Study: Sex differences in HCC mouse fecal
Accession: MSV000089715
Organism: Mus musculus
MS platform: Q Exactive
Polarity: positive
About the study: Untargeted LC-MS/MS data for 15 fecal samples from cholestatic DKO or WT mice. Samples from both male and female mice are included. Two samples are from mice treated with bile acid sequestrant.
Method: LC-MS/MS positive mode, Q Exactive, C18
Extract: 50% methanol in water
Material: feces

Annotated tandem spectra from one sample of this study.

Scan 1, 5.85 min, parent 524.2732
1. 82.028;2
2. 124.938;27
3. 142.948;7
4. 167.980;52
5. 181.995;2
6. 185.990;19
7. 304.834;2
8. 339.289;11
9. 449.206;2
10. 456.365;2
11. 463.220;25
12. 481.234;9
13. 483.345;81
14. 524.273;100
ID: Unassigned.

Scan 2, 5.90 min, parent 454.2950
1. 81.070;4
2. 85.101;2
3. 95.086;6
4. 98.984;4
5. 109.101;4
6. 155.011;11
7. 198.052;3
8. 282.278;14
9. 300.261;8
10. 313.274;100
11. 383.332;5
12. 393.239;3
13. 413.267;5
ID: LPE 16:0, C21H44NO7P, [M+H]+; lysophosphatidylethanolamine by its class-specific fragments.
Peak assignments: 95.086: C7H11+; 98.984: H4O4P+; 109.101: C8H13+; 155.011: C3H8O5P+; 282.278: C18H36NO+; 313.274: C19H37O3+; 413.267: C19H42O7P+ (C2H3N lost)

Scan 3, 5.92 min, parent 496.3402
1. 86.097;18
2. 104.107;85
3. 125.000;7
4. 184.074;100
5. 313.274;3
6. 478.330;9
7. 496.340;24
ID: Fragments are those of a lysophosphatidylcholine. Mass fits LPC 16:0, C24H50NO7P, as [M+H]+.
Peak assignments: 86.097: C5H12N+; 104.107: C5H14NO+; 125.000: C2H6O4P+; 184.074: C5H15NO4P+; 478.330: C24H49NO6P+ (H2O lost); 496.340: C24H51NO7P+ precursor

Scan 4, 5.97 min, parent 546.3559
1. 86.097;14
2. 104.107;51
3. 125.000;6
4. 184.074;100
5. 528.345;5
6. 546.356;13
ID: lysophosphatidylcholine; LPC 20:3; C28H52NO7P; [M+H]+.
Peak assignments: 86.097: C5H12N+; 104.107: C5H14NO+; 125.000: C2H6O4P+; 184.074: C5H15NO4P+; 528.345: C28H51NO6P+ (H2O lost); 546.356: C28H53NO7P+ precursor

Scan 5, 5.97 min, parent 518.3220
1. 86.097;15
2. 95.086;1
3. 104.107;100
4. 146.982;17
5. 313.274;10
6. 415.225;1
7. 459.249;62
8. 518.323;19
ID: Lipid LPC 16:0 (C24H50NO7P, [M+Na]+), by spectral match. Class: lysophosphatidylcholine.
Peak assignments: 86.097: C5H12N+; 95.086: C7H11+; 104.107: C5H14NO+; 146.982: C2H5NaO4P+; 313.274: C19H37O3+; 459.249: C21H41NaO7P+ (C3H9N lost); 518.323: C24H50NNaO7P+ precursor

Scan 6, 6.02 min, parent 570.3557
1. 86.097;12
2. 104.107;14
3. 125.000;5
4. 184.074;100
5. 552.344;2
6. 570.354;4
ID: lysophosphatidylcholine; LPC 22:5; C30H52NO7P; [M+H]+. The chain is known only by its carbons and double bonds.
Peak assignments: 86.097: C5H12N+; 104.107: C5H14NO+; 125.000: C2H6O4P+; 184.074: C5H15NO4P+; 570.354: C30H53NO7P+ precursor

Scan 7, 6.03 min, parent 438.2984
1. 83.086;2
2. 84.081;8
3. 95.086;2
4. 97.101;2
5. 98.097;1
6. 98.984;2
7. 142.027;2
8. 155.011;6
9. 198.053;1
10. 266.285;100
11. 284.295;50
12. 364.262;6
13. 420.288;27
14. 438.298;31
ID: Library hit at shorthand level: LPE O-16:1 | C21H44NO6P | [M+H]+. Double-bond position and branching are not determined. (ether lysophosphatidylethanolamine).
Peak assignments: 83.086: C6H11+; 84.081: C5H10N+; 95.086: C7H11+; 97.101: C7H13+; 98.097: C6H12N+; 98.984: H4O4P+; 142.027: C2H9NO4P+; 155.011: C3H8O5P+; 198.053: C5H13NO5P+; 266.285: C18H36N+; 284.295: C18H38NO+; 364.262: C18H39NO4P+ (C3H6O2 lost); 420.288: C21H43NO5P+ (H2O lost); 438.298: C21H45NO6P+ precursor

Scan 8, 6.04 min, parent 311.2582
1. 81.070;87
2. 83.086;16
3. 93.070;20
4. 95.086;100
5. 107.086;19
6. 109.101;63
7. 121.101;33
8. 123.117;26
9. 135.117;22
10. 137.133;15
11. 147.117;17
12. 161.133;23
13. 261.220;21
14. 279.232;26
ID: Ion formula C19H35O3+; adduct and structure open.
Peak assignments: 81.070: C6H9+; 83.086: C6H11+; 93.070: C7H9+; 95.086: C7H11+; 107.086: C8H11+; 109.101: C8H13+; 121.101: C9H13+; 123.117: C9H15+; 135.117: C10H15+; 137.133: C10H17+; 147.117: C11H15+; 161.133: C12H17+; 279.232: C18H31O2+ (CH4O lost)

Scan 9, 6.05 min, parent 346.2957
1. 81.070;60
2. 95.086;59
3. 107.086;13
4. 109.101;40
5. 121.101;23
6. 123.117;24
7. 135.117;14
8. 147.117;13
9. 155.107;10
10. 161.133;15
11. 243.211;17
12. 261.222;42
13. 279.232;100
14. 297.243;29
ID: Ion C19H40NO4+, likely [M+NH4]+ of C19H36O4; structure open.
Peak assignments: 81.070: C6H9+; 95.086: C7H11+; 107.086: C8H11+; 109.101: C8H13+; 121.101: C9H13+; 123.117: C9H15+; 135.117: C10H15+; 147.117: C11H15+; 155.107: C9H15O2+; 161.133: C12H17+; 243.211: C18H27+; 261.222: C18H29O+ (CH11NO3 lost); 279.232: C18H31O2+ (CH9NO2 lost); 297.243: C18H33O3+ (CH7NO lost)

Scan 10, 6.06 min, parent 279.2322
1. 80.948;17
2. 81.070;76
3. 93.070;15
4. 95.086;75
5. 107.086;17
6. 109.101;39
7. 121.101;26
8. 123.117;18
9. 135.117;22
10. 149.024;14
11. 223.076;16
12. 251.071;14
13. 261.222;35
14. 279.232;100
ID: Ion formula C18H31O2+; adduct and structure open. Likely class: Fatty Acyls.
Peak assignments: 81.070: C6H9+; 93.070: C7H9+; 95.086: C7H11+; 107.086: C8H11+; 109.101: C8H13+; 121.101: C9H13+; 123.117: C9H15+; 135.117: C10H15+; 261.222: C18H29O+ (H2O lost); 279.232: C18H31O2+ precursor

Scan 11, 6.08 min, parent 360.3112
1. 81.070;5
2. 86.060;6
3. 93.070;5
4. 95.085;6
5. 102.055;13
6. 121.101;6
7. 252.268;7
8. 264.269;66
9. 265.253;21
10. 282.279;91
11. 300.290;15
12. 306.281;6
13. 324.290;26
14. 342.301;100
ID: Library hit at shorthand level: Cer 20:0;O3 | C20H41NO4 | [M+H]+. Class: ceramide.
Peak assignments: 81.070: C6H9+; 86.060: C4H8NO+; 93.070: C7H9+; 95.085: C7H11+; 102.055: C4H8NO2+; 121.101: C9H13+; 252.268: C17H34N+; 264.269: C18H34N+ (C2H8O4 lost); 265.253: C18H33O+ (C2H9NO3 lost); 282.279: C18H36NO+ (C2H6O3 lost); 300.290: C18H38NO2+ (C2H4O2 lost); 324.290: C20H38NO2+ (2 H2O lost); 342.301: C20H40NO3+ (H2O lost)

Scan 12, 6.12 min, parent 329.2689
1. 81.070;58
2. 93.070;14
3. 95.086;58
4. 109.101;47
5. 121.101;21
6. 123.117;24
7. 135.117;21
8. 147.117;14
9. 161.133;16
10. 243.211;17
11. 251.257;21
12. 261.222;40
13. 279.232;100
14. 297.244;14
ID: Level 3: related to the [M+H]+ ion of 8-hydroxy-8-(3-octyloxiran-2-yl)octanoic acid, CCCCCCCCC1OC1C(O)CCCCCCC(=O)O, with +CH2 (+14.0157 Da). Formula C19H36O4, [M+H]+. The link is tentative.
Peak assignments: 81.070: C6H9+; 93.070: C7H9+; 95.086: C7H11+; 109.101: C8H13+; 121.101: C9H13+; 123.117: C9H15+; 135.117: C10H15+; 147.117: C11H15+; 161.133: C12H17+; 243.211: C18H27+ (CH10O4 lost); 261.222: C18H29O+ (CH8O3 lost); 279.232: C18H31O2+ (CH6O2 lost)

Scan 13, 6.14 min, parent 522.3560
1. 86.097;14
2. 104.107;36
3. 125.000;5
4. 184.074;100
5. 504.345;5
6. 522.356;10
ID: LPC 18:1, C26H52NO7P, [M+H]+; lysophosphatidylcholine by its class-specific fragments.
Peak assignments: 86.097: C5H12N+; 104.107: C5H14NO+; 125.000: C2H6O4P+; 184.074: C5H15NO4P+; 504.345: C26H51NO6P+ (H2O lost); 522.356: C26H53NO7P+ precursor

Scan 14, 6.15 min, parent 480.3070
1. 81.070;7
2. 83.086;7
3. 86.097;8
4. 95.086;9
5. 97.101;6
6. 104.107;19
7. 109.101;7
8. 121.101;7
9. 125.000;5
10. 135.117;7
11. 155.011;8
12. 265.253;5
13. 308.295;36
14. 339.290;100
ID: Level 3: LPE 18:1 | C23H46NO7P | [M+H]+.
Peak assignments: 81.070: C6H9+; 83.086: C6H11+; 95.086: C7H11+; 97.101: C7H13+; 109.101: C8H13+; 121.101: C9H13+; 135.117: C10H15+; 155.011: C3H8O5P+; 265.253: C18H33O+; 308.295: C20H38NO+; 339.290: C21H39O3+

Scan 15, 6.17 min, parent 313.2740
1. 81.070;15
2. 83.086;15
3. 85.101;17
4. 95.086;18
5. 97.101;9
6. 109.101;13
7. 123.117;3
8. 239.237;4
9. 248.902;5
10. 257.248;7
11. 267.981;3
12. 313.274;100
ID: Ion formula C19H37O3+; adduct and structure open. Likely class: Glycerolipids.
Peak assignments: 81.070: C6H9+; 83.086: C6H11+; 85.101: C6H13+; 95.086: C7H11+; 97.101: C7H13+; 109.101: C8H13+; 123.117: C9H15+; 239.237: C16H31O+ (C3H6O2 lost); 257.248: C16H33O2+ (C3H4O lost); 313.274: C19H37O3+ precursor

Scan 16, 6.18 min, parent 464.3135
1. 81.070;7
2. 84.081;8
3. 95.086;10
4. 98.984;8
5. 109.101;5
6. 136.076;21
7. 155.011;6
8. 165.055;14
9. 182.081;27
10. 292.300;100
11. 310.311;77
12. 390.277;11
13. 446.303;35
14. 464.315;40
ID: C23H46NO6P, [M+H]+: LPE O-18:2 or an isomer (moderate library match). (ether lysophosphatidylethanolamine).
Peak assignments: 81.070: C6H9+; 84.081: C5H10N+; 95.086: C7H11+; 98.984: H4O4P+; 109.101: C8H13+; 155.011: C3H8O5P+; 292.300: C20H38N+; 310.311: C20H40NO+; 390.277: C20H41NO4P+ (C3H6O2 lost); 464.315: C23H47NO6P+ precursor

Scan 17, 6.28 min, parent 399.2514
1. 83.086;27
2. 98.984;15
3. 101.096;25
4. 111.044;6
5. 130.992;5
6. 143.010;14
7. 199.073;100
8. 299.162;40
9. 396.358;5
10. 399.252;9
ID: [M+H]+, C18H39O7P, CCCCOCCOP(=O)(OCCOCCCC)OCCOCCCC, Tri(butoxyethyl)phosphate [level 2]. Class: Organic acids and derivatives / Organic phosphoric acids and derivatives.
Peak assignments: 83.086: C6H11+; 98.984: H4O4P+; 101.096: C6H13O+; 143.010: C2H8O5P+; 199.073: C6H16O5P+; 299.162: C12H28O6P+; 399.252: C18H40O7P+ precursor

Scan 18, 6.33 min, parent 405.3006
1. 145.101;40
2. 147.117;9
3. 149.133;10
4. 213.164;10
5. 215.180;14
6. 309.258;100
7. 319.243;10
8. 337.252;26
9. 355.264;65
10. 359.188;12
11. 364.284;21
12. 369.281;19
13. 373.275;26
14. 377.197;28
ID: [M+H]+ of methyl (3alpha)-3-hydroxy-12-oxocholan-24-oate (C25H40O4); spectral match. C1C(=O)C2(C)C(C(C)CCC(=O)OC)CCC2C2CCC3CC(O)CCC3(C)C12. Class: Lipids and lipid-like molecules / Steroids and steroid derivatives.
Peak assignments: 145.101: C11H13+; 147.117: C11H15+; 149.133: C11H17+; 213.164: C16H21+; 215.180: C16H23+; 309.258: C23H33+ (C2H8O4 lost); 319.243: C24H31+ (CH10O4 lost); 337.252: C24H33O+ (CH8O3 lost); 355.264: C24H35O2+ (CH6O2 lost); 369.281: C25H37O2+ (2 H2O lost); 373.275: C24H37O3+ (CH4O lost)

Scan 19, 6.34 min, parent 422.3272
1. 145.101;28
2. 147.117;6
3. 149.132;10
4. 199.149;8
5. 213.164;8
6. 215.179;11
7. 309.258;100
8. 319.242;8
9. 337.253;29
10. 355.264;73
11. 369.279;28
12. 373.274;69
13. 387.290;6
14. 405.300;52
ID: Ion formula C25H44NO4+; adduct and structure open. Likely class: Steroids and steroid derivatives.
Peak assignments: 145.101: C11H13+; 147.117: C11H15+; 149.132: C11H17+; 199.149: C15H19+; 213.164: C16H21+; 215.179: C16H23+; 309.258: C23H33+; 319.242: C24H31+; 337.253: C24H33O+ (CH11NO3 lost); 355.264: C24H35O2+ (CH9NO2 lost); 369.279: C25H37O2+ (2 H2O + NH3 lost); 373.274: C24H37O3+ (CH7NO lost); 387.290: C25H39O3+ (H2O + NH3 lost); 405.300: C25H41O4+ (NH3 lost)

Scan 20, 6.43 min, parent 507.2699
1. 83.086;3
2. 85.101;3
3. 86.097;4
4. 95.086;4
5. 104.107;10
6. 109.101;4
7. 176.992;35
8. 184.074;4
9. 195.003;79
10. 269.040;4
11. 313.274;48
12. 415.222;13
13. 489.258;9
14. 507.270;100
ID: [M+Na]+ of LPG 16:0, C22H45O9P.
Peak assignments: 83.086: C6H11+; 85.101: C6H13+; 95.086: C7H11+; 109.101: C8H13+; 176.992: C3H7NaO5P+; 195.003: C3H9NaO6P+; 313.274: C19H37O3+; 415.222: C19H37NaO6P+ (C3H8O3 lost); 489.258: C22H43NaO8P+ (H2O lost); 507.270: C22H45NaO9P+ precursor

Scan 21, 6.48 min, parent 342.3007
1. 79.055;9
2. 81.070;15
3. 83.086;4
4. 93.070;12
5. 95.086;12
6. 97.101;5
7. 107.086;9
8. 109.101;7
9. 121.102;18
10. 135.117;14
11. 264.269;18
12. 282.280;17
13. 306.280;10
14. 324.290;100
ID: [M+H]+ of C20H39NO3. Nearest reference: Cer 18:1;O2/2:0; the fit is partial. Class: ceramide.
Peak assignments: 79.055: C6H7+; 81.070: C6H9+; 83.086: C6H11+; 93.070: C7H9+; 95.086: C7H11+; 97.101: C7H13+; 107.086: C8H11+; 109.101: C8H13+; 121.102: C9H13+; 135.117: C10H15+; 264.269: C18H34N+ (C2H6O3 lost); 282.280: C18H36NO+ (C2H4O2 lost); 306.280: C20H36NO+ (2 H2O lost); 324.290: C20H38NO2+ (H2O lost)

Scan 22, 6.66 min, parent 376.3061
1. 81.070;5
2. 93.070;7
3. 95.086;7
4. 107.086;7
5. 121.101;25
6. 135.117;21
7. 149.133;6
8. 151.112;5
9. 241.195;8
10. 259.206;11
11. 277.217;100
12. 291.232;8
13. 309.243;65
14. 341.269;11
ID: Ion C20H42NO5+, likely [M+NH4]+ of C20H38O5; structure open. Likely class: Fatty Acyls.
Peak assignments: 81.070: C6H9+; 93.070: C7H9+; 95.086: C7H11+; 107.086: C8H11+; 121.101: C9H13+; 135.117: C10H15+; 149.133: C11H17+; 151.112: C10H15O+; 259.206: C18H27O+; 277.217: C18H29O2+ (C2H13NO3 lost); 291.232: C19H31O2+ (CH11NO3 lost); 309.243: C19H33O3+ (CH9NO2 lost); 341.269: C20H37O4+ (H2O + NH3 lost)

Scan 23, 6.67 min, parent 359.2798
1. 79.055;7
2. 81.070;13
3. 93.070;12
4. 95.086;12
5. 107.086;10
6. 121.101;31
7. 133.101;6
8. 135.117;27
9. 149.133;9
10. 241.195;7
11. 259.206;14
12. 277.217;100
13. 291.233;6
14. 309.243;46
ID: Ion C20H39O5+, likely [M+H]+ of C20H38O5; structure open. Likely class: Fatty Acyls.
Peak assignments: 79.055: C6H7+; 81.070: C6H9+; 93.070: C7H9+; 95.086: C7H11+; 107.086: C8H11+; 121.101: C9H13+; 133.101: C10H13+; 135.117: C10H15+; 149.133: C11H17+; 241.195: C18H25+; 259.206: C18H27O+; 277.217: C18H29O2+ (C2H10O3 lost); 291.233: C19H31O2+ (CH8O3 lost); 309.243: C19H33O3+ (CH6O2 lost)

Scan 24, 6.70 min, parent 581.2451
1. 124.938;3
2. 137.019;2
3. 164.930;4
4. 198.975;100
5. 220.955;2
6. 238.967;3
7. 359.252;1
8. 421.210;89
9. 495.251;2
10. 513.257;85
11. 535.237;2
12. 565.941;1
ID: No confident match or formula.

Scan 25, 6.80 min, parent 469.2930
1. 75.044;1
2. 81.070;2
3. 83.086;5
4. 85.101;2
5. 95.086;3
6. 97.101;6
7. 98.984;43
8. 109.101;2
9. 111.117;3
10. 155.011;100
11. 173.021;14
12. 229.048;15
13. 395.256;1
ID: [M+H]+ of LPG O-16:1, C22H45O8P.
Peak assignments: 83.086: C6H11+; 97.101: C7H13+; 98.984: H4O4P+; 155.011: C3H8O5P+; 173.021: C3H10O6P+; 229.048: C6H14O7P+

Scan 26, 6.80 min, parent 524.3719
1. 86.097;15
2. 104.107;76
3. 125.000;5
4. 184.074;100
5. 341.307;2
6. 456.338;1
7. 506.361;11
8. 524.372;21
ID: Lipid: LPC 18:0 (C26H54NO7P, [M+H]+).
Peak assignments: 86.097: C5H12N+; 104.107: C5H14NO+; 125.000: C2H6O4P+; 184.074: C5H15NO4P+; 506.361: C26H53NO6P+ (H2O lost); 524.372: C26H55NO7P+ precursor

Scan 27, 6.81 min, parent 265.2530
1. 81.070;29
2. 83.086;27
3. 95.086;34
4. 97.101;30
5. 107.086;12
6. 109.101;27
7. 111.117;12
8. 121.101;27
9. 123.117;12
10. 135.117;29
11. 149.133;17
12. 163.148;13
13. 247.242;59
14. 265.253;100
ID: Ion formula C18H33O+; adduct and structure open. Likely class: Fatty Acyls.
Peak assignments: 81.070: C6H9+; 83.086: C6H11+; 95.086: C7H11+; 97.101: C7H13+; 107.086: C8H11+; 109.101: C8H13+; 111.117: C8H15+; 121.101: C9H13+; 123.117: C9H15+; 135.117: C10H15+; 149.133: C11H17+; 163.148: C12H19+; 247.242: C18H31+ (H2O lost); 265.253: C18H33O+ precursor

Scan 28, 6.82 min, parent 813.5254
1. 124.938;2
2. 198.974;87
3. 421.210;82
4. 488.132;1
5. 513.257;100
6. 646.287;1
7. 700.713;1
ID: No confident match or formula.

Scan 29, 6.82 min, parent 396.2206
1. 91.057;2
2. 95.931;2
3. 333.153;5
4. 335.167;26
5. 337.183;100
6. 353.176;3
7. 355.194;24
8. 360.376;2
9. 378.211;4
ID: Formula only (level 4): C21H33NO4S, [M+H]+.
Peak assignments: 333.153: C19H25O3S+ (C2H9NO lost); 335.167: C19H27O3S+ (C2H7NO lost); 337.183: C19H29O3S+ (C2H5NO lost); 355.194: C19H31O4S+ (C2H3N lost)

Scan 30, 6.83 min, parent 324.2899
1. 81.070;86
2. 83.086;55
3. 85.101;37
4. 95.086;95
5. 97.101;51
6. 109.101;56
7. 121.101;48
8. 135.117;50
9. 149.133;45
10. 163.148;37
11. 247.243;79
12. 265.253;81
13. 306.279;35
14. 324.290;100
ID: Ion formula C20H38NO2+; adduct and structure open.
Peak assignments: 81.070: C6H9+; 83.086: C6H11+; 85.101: C6H13+; 95.086: C7H11+; 97.101: C7H13+; 109.101: C8H13+; 121.101: C9H13+; 135.117: C10H15+; 149.133: C11H17+; 163.148: C12H19+; 247.243: C18H31+ (C2H7NO2 lost); 265.253: C18H33O+ (C2H5NO lost); 306.279: C20H36NO+ (H2O lost); 324.290: C20H38NO2+ precursor

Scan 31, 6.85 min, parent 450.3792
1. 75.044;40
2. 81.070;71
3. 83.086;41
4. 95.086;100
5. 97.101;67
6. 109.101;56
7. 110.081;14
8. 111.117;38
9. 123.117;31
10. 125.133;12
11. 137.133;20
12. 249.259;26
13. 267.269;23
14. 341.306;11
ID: Ion C24H52NO6+, likely [M+NH4]+ of C24H48O6; structure open.
Peak assignments: 75.044: C3H7O2+; 81.070: C6H9+; 83.086: C6H11+; 95.086: C7H11+; 97.101: C7H13+; 109.101: C8H13+; 111.117: C8H15+; 123.117: C9H15+; 125.133: C9H17+; 137.133: C10H17+; 341.306: C21H41O3+

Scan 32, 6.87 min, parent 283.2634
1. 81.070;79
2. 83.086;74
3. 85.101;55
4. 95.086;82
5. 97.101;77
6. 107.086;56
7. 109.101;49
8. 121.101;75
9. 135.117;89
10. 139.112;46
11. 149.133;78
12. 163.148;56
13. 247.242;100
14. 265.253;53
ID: Ion formula C18H35O2+; adduct and structure open.
Peak assignments: 81.070: C6H9+; 83.086: C6H11+; 85.101: C6H13+; 95.086: C7H11+; 97.101: C7H13+; 107.086: C8H11+; 109.101: C8H13+; 121.101: C9H13+; 135.117: C10H15+; 139.112: C9H15O+; 149.133: C11H17+; 247.242: C18H31+ (2 H2O lost); 265.253: C18H33O+ (H2O lost)

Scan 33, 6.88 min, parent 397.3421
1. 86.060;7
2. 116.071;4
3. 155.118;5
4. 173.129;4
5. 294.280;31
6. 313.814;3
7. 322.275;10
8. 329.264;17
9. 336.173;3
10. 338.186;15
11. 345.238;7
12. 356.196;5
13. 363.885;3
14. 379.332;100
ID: Ion formula C23H45N2O3+; adduct and structure open. Likely class: Carboxylic acids and derivatives.
Peak assignments: 86.060: C4H8NO+; 116.071: C5H10NO2+; 155.118: C8H15N2O+; 173.129: C8H17N2O2+; 294.280: C19H36NO+; 322.275: C20H36NO2+ (C3H9NO lost); 379.332: C23H43N2O2+ (H2O lost)
